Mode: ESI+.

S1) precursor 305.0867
81.033	2
85.028	19	C4H5O2+
97.028	9	C5H5O2+
103.039	2
109.028	2
114.054	3
125.023	10	C6H5O3+
126.031	10
127.039	4
143.033	100	C6H7O4+
186.075	6
Annotation: C12H17O9+; most likely C12H16O9 as [M+H]+. No structure assigned. Confidence 0.97. Retention 1.9 min.
Chance of each structure for C12H16O9 [M+H]+: O=c1cc(COC2OC(CO)C(O)C(O)C2O)occ1O 0.45 | O=c1cc(CO)occ1OC1OC(CO)C(O)C(O)C1O 0.04 | something else 0.51

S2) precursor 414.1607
85.028	12	C4H5O2+
90.054	100	C3H8NO2+
97.028	5	C5H5O2+
127.038	16	C6H7O3+
145.049	4	C6H9O4+
173.961	2
275.992	3
Annotation: The ion is C15H28NO12+. Confidence 0.98. Retention 1.7 min.

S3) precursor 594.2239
85.028	49	C4H5O2+
90.054	43
97.028	27	C5H5O2+
99.043	4	C5H7O2+
109.028	3
115.039	4	C5H7O3+
127.038	100	C6H7O3+
145.049	76	C6H9O4+
163.060	9	C6H11O5+
223.058	3
241.068	2
545.427	2
Annotation: The ion is C21H40NO18+. Class: Organooxygen compounds. Confidence 0.93. Retention 1.7 min.

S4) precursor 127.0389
81.033	100	C5H5O+ loss of CH2O2
83.012	3
85.028	2
85.050	4
97.028	4	C5H5O2+ loss of CH2O
98.036	7
98.983	3
99.043	2
109.028	42	C6H5O2+ loss of H2O
127.039	3	C6H7O3+ (precursor)
Annotation: The ion is C6H7O3+. Confidence 1.00. Retention 1.7 min.

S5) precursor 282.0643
85.028	26	C4H5O2+
85.064	9	C5H9O+
86.096	100	C5H12N+
99.080	8	C6H11O+
112.075	6	C6H10NO+
124.075	7	C7H10NO+
132.101	23	C6H14NO2+
146.059	18	C9H8NO+
178.047	7
204.839	7
219.791	6
Annotation: The ion is C9H16NO7S+. Another ion of the same compound would help confirm this. Confidence 0.95. Retention 1.9 min.

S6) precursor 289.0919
81.033	68	C5H5O+
85.028	43	C4H5O2+
97.028	100	C5H5O2+
99.043	56	C5H7O2+
109.028	72	C6H5O2+
111.043	33	C6H7O2+
123.043	34	C7H7O2+
127.038	82	C6H7O3+
135.044	32	C8H7O2+
139.038	29	C7H7O3+
151.039	32	C8H7O3+
199.060	23	C9H11O5+ loss of C3H6O3
223.060	31	C11H11O5+ loss of CH6O3
225.123	43
Annotation: The ion is C12H17O8+. Confidence 0.99. Retention 1.7 min.

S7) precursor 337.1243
88.039	26	C3H6NO2+
100.075	6	C5H10NO+
102.055	9	C4H8NO2+
103.038	10	C4H7O3+
112.076	6	C6H10NO+
114.054	29	C5H8NO2+
130.049	9	C5H8NO3+
146.044	55	C5H8NO4+
146.081	37	C6H12NO3+
158.081	53	C7H12NO3+
186.075	88	C8H12NO4+
204.086	100	C8H14NO5+
227.047	7
Annotation: C12H21N2O9+; most likely C12H20N2O9 as [M+H]+. No structure assigned. Class: Carboxylic acids and derivatives. Confidence 0.99. Retention 2.0 min.
Chance of each structure for C12H20N2O9 [M+H]+: O=C(O)CN(CCC(NCCC(O)C(=O)O)C(=O)O)CC(=O)O (in silico) 0.07 | O=C(O)CN(CC(=O)O)CC(CCO)N(CC(=O)O)CC(=O)O 0.04 | O=C(O)CN(CCC(O)CN(CC(=O)O)CC(=O)O)CC(=O)O (in silico) 0.03 | O=C(O)CC(NCCC(NCCC(O)C(=O)O)C(=O)O)C(=O)O (in silico) 0.03 | something else 0.83

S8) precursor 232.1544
82.064	4
85.028	100	C4H5O2+
111.007	5	C5H3O3+
112.021	24
124.040	4
128.034	6
139.002	6
140.016	13
158.027	6
168.065	4
186.021	17
Annotation: The ion is C11H22NO4+. Confidence 0.98. Retention 1.9 min.

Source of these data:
Sample origin: Sorghum bicolor
Acquired on: Orbitrap Fusion
Sample metadata: strain: accession PI29; method: HSS T3 reversed-phase LC, positive ESI, Orbitrap Fusion; material: root
Title: Sorghum Root Metabolomics
Tags: Sorghum, root, plant
